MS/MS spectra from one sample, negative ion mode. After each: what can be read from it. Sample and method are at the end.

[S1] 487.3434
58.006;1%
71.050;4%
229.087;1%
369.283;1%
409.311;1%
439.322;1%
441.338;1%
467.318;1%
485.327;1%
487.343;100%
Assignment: Ion formula C30H47O5-; adduct and structure open. Likely class: Prenol lipids. (p = 1.00). Energy setting: 27.5.

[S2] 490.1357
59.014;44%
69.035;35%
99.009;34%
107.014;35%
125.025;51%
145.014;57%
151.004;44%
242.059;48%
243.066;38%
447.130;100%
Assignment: Formula C23H25NO11 ([M-H]-), rings plus double bonds: 12. No structure assigned. Energy setting: 27.5.

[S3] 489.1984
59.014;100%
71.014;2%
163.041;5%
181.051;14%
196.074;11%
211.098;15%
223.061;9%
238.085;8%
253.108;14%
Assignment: Level 4: C22H33O12-. Energy setting: 27.5.

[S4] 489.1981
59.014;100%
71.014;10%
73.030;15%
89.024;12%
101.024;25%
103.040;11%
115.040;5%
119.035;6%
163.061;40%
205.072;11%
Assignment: Ion formula C22H33O12-; adduct and structure open. Likely class: Organooxygen compounds. (p = 1.00). Energy setting: 27.5.

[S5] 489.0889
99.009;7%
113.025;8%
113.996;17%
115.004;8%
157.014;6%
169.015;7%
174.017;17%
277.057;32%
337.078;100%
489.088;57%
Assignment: Ion C19H21O15-, likely [M-H]- of C19H22O15; structure open. (p = 0.99). Energy setting: 27.5.
Chance of each structure for C19H22O15 [M-H]-: O=C1OC(C(O)CO)C(O)=C1OC1OC(COC(=O)c2cc(O)c(O)c(O)c2)C(O)C(O)C1O (in silico), p=0.15; none of these, p=0.85

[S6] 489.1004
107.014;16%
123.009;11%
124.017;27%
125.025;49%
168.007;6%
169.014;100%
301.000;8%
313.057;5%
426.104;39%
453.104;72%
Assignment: No confident match or formula. Energy setting: 27.5.

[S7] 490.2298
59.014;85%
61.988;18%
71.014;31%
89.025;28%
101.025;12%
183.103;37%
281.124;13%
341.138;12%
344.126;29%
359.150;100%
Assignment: Precursor ion composition C22H36NO11-; no structure assigned. Energy setting: 27.5.

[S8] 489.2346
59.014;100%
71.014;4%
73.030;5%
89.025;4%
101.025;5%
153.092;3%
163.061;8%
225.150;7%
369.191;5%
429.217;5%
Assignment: Ion formula C23H37O11-; adduct and structure open. (p = 0.92). Energy setting: 27.5.

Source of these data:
Organism listed for the study: Stachyurus yunnanensis
Acquired on: Q Exactive
Study: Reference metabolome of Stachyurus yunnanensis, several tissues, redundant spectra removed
